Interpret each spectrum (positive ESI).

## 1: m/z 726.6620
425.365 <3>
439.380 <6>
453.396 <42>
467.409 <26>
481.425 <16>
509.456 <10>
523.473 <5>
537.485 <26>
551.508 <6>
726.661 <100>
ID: Level 3: TG 41:0 | C44H84O6 | [M+NH4]+. Sum composition; the individual chains are not resolved. Observed at 9.6 min.
Annotated peaks: 726.661 = C44H88NO6+ (precursor) | 537.485 = C34H65O4+ | 523.473 = C33H63O4+ | 509.456 = C32H61O4+ | 481.425 = C30H57O4+ | 467.409 = C29H55O4+ | 453.396 = C28H53O4+ | 439.380 = C27H51O4+

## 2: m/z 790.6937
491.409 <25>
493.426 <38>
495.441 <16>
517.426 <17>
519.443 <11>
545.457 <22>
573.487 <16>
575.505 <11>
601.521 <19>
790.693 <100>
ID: Lipid: TG 46:3 (C49H88O6, [M+NH4]+). Only the total of carbons and double bonds is known. Observed at 9.6 min.
Annotated peaks: 790.693 = C49H92NO6+ (precursor) | 601.521 = C39H69O4+ | 575.505 = C37H67O4+ | 573.487 = C37H65O4+ | 545.457 = C35H61O4+ | 519.443 = C33H59O4+ | 517.426 = C33H57O4+ | 495.441 = C31H59O4+ | 493.426 = C31H57O4+ | 491.409 = C31H55O4+

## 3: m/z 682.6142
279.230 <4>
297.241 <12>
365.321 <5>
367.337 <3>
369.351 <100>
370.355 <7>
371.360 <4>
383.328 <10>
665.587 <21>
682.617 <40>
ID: [M+NH4]+ of CE 18:2;O, C45H76O3. Observed at 9.7 min.
Annotated peaks: 682.617 = C45H80NO3+ (precursor) | 665.587 = C45H77O3+ (NH3 lost) | 383.328 = C27H43O+ | 369.351 = C27H45+ | 365.321 = C27H41+ | 297.241 = C18H33O3+

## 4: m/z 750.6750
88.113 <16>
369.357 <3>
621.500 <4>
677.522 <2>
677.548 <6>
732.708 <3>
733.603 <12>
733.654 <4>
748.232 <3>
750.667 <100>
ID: Not annotated. Observed at 9.7 min.

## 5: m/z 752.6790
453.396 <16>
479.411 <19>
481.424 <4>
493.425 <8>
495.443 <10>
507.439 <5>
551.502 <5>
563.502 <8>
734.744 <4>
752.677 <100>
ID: [M+NH4]+ of TG 43:1, C46H86O6 (rule-based lipid annotation). Observed at 9.7 min.
Annotated peaks: 752.677 = C46H90NO6+ (precursor) | 563.502 = C36H67O4+ | 551.502 = C35H67O4+ | 507.439 = C32H59O4+ | 495.443 = C31H59O4+ | 493.425 = C31H57O4+ | 481.424 = C30H57O4+ | 479.411 = C30H55O4+ | 453.396 = C28H53O4+

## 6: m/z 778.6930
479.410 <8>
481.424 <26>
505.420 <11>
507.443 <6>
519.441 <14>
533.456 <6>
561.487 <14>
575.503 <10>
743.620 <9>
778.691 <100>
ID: triacylglycerol; TG 45:2; C48H88O6; [M+NH4]+. Only the total of carbons and double bonds is known. Observed at 9.7 min.
Annotated peaks: 778.691 = C48H92NO6+ (precursor) | 575.503 = C37H67O4+ | 561.487 = C36H65O4+ | 533.456 = C34H61O4+ | 519.441 = C33H59O4+ | 507.443 = C32H59O4+ | 481.424 = C30H57O4+ | 479.410 = C30H55O4+

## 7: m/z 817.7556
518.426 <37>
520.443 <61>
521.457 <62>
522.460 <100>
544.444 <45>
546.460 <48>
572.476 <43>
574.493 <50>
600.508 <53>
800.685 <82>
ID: Unassigned. Observed at 9.7 min.

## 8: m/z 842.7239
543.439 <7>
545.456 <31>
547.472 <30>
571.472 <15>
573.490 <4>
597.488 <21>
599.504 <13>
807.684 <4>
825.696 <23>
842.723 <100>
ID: triacylglycerol; TG 50:5; C53H92O6; [M+NH4]+. Observed at 9.7 min.
Annotated peaks: 842.723 = C53H96NO6+ (precursor) | 825.696 = C53H93O6+ (NH3 lost) | 807.684 = C53H91O5+ (H2O + NH3 lost) | 599.504 = C39H67O4+ | 597.488 = C39H65O4+ | 573.490 = C37H65O4+ | 571.472 = C37H63O4+ | 547.472 = C35H63O4+ | 545.456 = C35H61O4+ | 543.439 = C35H59O4+

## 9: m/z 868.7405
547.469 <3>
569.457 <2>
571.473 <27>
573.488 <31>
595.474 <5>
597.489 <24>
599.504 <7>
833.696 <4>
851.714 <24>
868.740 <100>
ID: Lipid: TG 52:6 (C55H94O6, [M+NH4]+). Observed at 9.8 min.
Annotated peaks: 868.740 = C55H98NO6+ (precursor) | 851.714 = C55H95O6+ (NH3 lost) | 833.696 = C55H93O5+ (H2O + NH3 lost) | 599.504 = C39H67O4+ | 597.489 = C39H65O4+ | 595.474 = C39H63O4+ | 573.488 = C37H65O4+ | 571.473 = C37H63O4+ | 569.457 = C37H61O4+ | 547.469 = C35H63O4+

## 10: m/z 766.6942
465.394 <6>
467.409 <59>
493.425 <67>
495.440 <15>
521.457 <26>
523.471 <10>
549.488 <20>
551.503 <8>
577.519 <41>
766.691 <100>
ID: triacylglycerol; TG 44:1; C47H88O6; [M+NH4]+. Only the total of carbons and double bonds is known. Observed at 9.8 min.
Annotated peaks: 766.691 = C47H92NO6+ (precursor) | 577.519 = C37H69O4+ | 551.503 = C35H67O4+ | 549.488 = C35H65O4+ | 523.471 = C33H63O4+ | 521.457 = C33H61O4+ | 495.440 = C31H59O4+ | 493.425 = C31H57O4+ | 467.409 = C29H55O4+ | 465.394 = C29H53O4+

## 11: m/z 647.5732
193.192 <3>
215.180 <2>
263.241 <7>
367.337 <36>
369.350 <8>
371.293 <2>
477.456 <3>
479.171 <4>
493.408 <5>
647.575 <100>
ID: Unknown. Observed at 9.9 min.

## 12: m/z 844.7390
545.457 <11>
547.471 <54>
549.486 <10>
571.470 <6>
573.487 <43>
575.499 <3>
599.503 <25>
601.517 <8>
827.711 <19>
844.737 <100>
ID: triacylglycerol; TG 50:4; C53H94O6; [M+NH4]+. Observed at 9.9 min.
Annotated peaks: 844.737 = C53H98NO6+ (precursor) | 827.711 = C53H95O6+ (NH3 lost) | 601.517 = C39H69O4+ | 599.503 = C39H67O4+ | 575.499 = C37H67O4+ | 573.487 = C37H65O4+ | 571.470 = C37H63O4+ | 549.486 = C35H65O4+ | 547.471 = C35H63O4+ | 545.457 = C35H61O4+

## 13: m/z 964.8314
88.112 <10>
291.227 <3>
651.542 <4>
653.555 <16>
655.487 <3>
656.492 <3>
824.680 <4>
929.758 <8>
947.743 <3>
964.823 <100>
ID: No confident match or formula. Observed at 9.9 min.

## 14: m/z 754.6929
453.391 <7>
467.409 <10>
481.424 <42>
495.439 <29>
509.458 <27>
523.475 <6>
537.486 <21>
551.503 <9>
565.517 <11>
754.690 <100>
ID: Lipid: TG 43:0 (C46H88O6, [M+NH4]+). Observed at 9.9 min.
Annotated peaks: 754.690 = C46H92NO6+ (precursor) | 565.517 = C36H69O4+ | 551.503 = C35H67O4+ | 537.486 = C34H65O4+ | 523.475 = C33H63O4+ | 509.458 = C32H61O4+ | 495.439 = C31H59O4+ | 481.424 = C30H57O4+ | 467.409 = C29H55O4+ | 453.391 = C28H53O4+

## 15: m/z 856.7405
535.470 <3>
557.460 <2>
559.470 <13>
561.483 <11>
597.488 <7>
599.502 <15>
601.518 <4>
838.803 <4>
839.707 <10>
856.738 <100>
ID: Level 3: TG 51:5 | C54H94O6 | [M+NH4]+. Observed at 9.9 min.
Annotated peaks: 856.738 = C54H98NO6+ (precursor) | 839.707 = C54H95O6+ (NH3 lost) | 601.518 = C39H69O4+ | 599.502 = C39H67O4+ | 597.488 = C39H65O4+ | 561.483 = C36H65O4+ | 559.470 = C36H63O4+ | 557.460 = C36H61O4+ | 535.470 = C34H63O4+

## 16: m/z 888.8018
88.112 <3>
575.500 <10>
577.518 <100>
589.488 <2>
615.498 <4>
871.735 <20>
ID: C56H106NO6+; most likely C56H102O6 as [M+NH4]+. No structure assigned. Observed at 9.9 min.
Annotated peaks: 577.518 = C37H69O4+ | 575.500 = C37H67O4+

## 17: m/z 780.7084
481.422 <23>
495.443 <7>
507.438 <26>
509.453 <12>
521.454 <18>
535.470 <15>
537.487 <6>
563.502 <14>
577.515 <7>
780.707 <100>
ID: Lipid: TG 45:1 (C48H90O6, [M+NH4]+). Sum composition; the individual chains are not resolved. Observed at 10.0 min.
Annotated peaks: 780.707 = C48H94NO6+ (precursor) | 577.515 = C37H69O4+ | 563.502 = C36H67O4+ | 537.487 = C34H65O4+ | 535.470 = C34H63O4+ | 521.454 = C33H61O4+ | 509.453 = C32H61O4+ | 507.438 = C32H59O4+ | 495.443 = C31H59O4+ | 481.422 = C30H57O4+

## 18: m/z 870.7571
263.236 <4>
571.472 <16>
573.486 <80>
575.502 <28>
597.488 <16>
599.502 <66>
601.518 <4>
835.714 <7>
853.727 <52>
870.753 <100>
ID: Lipid: TG 52:5 (C55H96O6, [M+NH4]+). Observed at 10.0 min.
Annotated peaks: 870.753 = C55H100NO6+ (precursor) | 853.727 = C55H97O6+ (NH3 lost) | 835.714 = C55H95O5+ (H2O + NH3 lost) | 601.518 = C39H69O4+ | 599.502 = C39H67O4+ | 597.488 = C39H65O4+ | 575.502 = C37H67O4+ | 573.486 = C37H65O4+ | 571.472 = C37H63O4+ | 263.236 = C18H31O+

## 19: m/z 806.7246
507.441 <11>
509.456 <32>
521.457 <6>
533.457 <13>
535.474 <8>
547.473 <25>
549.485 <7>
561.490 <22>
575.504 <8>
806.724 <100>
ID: Lipid: TG 47:2 (C50H92O6, [M+NH4]+). Observed at 10.0 min.
Annotated peaks: 806.724 = C50H96NO6+ (precursor) | 575.504 = C37H67O4+ | 561.490 = C36H65O4+ | 549.485 = C35H65O4+ | 547.473 = C35H63O4+ | 535.474 = C34H63O4+ | 533.457 = C34H61O4+ | 521.457 = C33H61O4+ | 509.456 = C32H61O4+ | 507.441 = C32H59O4+

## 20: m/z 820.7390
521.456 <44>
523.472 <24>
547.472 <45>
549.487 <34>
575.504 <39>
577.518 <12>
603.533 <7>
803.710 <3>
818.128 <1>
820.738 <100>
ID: [M+NH4]+ of TG 48:2, C51H94O6 (rule-based lipid annotation). Only the total of carbons and double bonds is known. Observed at 10.0 min.
Annotated peaks: 820.738 = C51H98NO6+ (precursor) | 803.710 = C51H95O6+ (NH3 lost) | 603.533 = C39H71O4+ | 577.518 = C37H69O4+ | 575.504 = C37H67O4+ | 549.487 = C35H65O4+ | 547.472 = C35H63O4+ | 523.472 = C33H63O4+ | 521.456 = C33H61O4+

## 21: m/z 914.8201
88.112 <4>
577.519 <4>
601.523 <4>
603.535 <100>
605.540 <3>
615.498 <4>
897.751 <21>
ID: C58H108NO6+; most likely C58H104O6 as [M+NH4]+. No structure assigned. Observed at 10.0 min.
Annotated peaks: 603.535 = C39H71O4+ | 577.519 = C37H69O4+

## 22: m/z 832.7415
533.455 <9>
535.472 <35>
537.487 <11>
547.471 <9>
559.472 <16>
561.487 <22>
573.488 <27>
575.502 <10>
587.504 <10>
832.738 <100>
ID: Lipid: TG 49:3 (C52H94O6, [M+NH4]+). Observed at 10.0 min.
Annotated peaks: 832.738 = C52H98NO6+ (precursor) | 587.504 = C38H67O4+ | 575.502 = C37H67O4+ | 573.488 = C37H65O4+ | 561.487 = C36H65O4+ | 559.472 = C36H63O4+ | 547.471 = C35H63O4+ | 537.487 = C34H65O4+ | 535.472 = C34H63O4+ | 533.455 = C34H61O4+

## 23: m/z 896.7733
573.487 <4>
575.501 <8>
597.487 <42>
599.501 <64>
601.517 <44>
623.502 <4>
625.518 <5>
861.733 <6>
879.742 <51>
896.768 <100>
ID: triacylglycerol; TG 54:6; C57H98O6; [M+NH4]+. Observed at 10.1 min.
Annotated peaks: 896.768 = C57H102NO6+ (precursor) | 879.742 = C57H99O6+ (NH3 lost) | 861.733 = C57H97O5+ (H2O + NH3 lost) | 625.518 = C41H69O4+ | 623.502 = C41H67O4+ | 601.517 = C39H69O4+ | 599.501 = C39H67O4+ | 597.487 = C39H65O4+ | 575.501 = C37H67O4+ | 573.487 = C37H65O4+

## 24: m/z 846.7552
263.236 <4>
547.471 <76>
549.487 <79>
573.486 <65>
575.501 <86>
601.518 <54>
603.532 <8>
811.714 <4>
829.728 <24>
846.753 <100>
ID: triacylglycerol; TG 50:3; C53H96O6; [M+NH4]+. Sum composition; the individual chains are not resolved. Observed at 10.1 min.
Annotated peaks: 846.753 = C53H100NO6+ (precursor) | 829.728 = C53H97O6+ (NH3 lost) | 811.714 = C53H95O5+ (H2O + NH3 lost) | 603.532 = C39H71O4+ | 601.518 = C39H69O4+ | 575.501 = C37H67O4+ | 573.486 = C37H65O4+ | 549.487 = C35H65O4+ | 547.471 = C35H63O4+ | 263.236 = C18H31O+

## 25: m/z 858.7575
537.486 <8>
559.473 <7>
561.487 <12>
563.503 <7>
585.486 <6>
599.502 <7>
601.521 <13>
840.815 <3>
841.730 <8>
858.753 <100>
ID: Level 3: TG 51:4 | C54H96O6 | [M+NH4]+. Sum composition; the individual chains are not resolved. Observed at 10.2 min.
Annotated peaks: 858.753 = C54H100NO6+ (precursor) | 841.730 = C54H97O6+ (NH3 lost) | 601.521 = C39H69O4+ | 599.502 = C39H67O4+ | 585.486 = C38H65O4+ | 563.503 = C36H67O4+ | 561.487 = C36H65O4+ | 559.473 = C36H63O4+ | 537.486 = C34H65O4+

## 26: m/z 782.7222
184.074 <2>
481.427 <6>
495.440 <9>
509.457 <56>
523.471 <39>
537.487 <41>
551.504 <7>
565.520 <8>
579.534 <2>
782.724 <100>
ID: Lipid: TG 45:0 (C48H92O6, [M+NH4]+). Observed at 10.2 min.
Annotated peaks: 782.724 = C48H96NO6+ (precursor) | 565.520 = C36H69O4+ | 551.504 = C35H67O4+ | 537.487 = C34H65O4+ | 523.471 = C33H63O4+ | 509.457 = C32H61O4+ | 495.440 = C31H59O4+ | 481.427 = C30H57O4+

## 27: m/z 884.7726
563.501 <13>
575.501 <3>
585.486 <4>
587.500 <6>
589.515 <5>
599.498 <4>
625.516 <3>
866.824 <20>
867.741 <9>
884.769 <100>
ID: triacylglycerol; TG 53:5; C56H98O6; [M+NH4]+. Sum composition; the individual chains are not resolved. Observed at 10.2 min.
Annotated peaks: 884.769 = C56H102NO6+ (precursor) | 867.741 = C56H99O6+ (NH3 lost) | 625.516 = C41H69O4+ | 589.515 = C38H69O4+ | 587.500 = C38H67O4+ | 585.486 = C38H65O4+ | 575.501 = C37H67O4+ | 563.501 = C36H67O4+

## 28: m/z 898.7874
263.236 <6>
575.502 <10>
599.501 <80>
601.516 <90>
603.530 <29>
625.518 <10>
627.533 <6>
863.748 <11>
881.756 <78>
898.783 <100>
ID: triacylglycerol; TG 54:5; C57H100O6; [M+NH4]+. Only the total of carbons and double bonds is known. Observed at 10.2 min.
Annotated peaks: 898.783 = C57H104NO6+ (precursor) | 881.756 = C57H101O6+ (NH3 lost) | 863.748 = C57H99O5+ (H2O + NH3 lost) | 627.533 = C41H71O4+ | 625.518 = C41H69O4+ | 603.530 = C39H71O4+ | 601.516 = C39H69O4+ | 599.501 = C39H67O4+ | 575.502 = C37H67O4+ | 263.236 = C18H31O+

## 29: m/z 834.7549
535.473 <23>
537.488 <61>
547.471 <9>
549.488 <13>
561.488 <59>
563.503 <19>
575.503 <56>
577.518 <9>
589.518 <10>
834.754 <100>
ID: Level 3: TG 49:2 | C52H96O6 | [M+NH4]+. Observed at 10.3 min.
Annotated peaks: 834.754 = C52H100NO6+ (precursor) | 589.518 = C38H69O4+ | 577.518 = C37H69O4+ | 575.503 = C37H67O4+ | 563.503 = C36H67O4+ | 561.488 = C36H65O4+ | 549.488 = C35H65O4+ | 547.471 = C35H63O4+ | 537.488 = C34H65O4+ | 535.473 = C34H63O4+

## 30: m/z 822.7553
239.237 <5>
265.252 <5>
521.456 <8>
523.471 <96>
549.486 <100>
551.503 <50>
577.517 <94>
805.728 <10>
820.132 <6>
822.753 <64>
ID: Level 3: TG 48:1 | C51H96O6 | [M+NH4]+. Observed at 10.3 min.
Annotated peaks: 822.753 = C51H100NO6+ (precursor) | 805.728 = C51H97O6+ (NH3 lost) | 577.517 = C37H69O4+ | 551.503 = C35H67O4+ | 549.486 = C35H65O4+ | 523.471 = C33H63O4+ | 521.456 = C33H61O4+ | 265.252 = C18H33O+ | 239.237 = C16H31O+

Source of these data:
Organism: Homo sapiens
Study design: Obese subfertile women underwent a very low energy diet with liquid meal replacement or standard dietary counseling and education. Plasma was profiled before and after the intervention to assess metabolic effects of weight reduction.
Material: plasma
Dataset: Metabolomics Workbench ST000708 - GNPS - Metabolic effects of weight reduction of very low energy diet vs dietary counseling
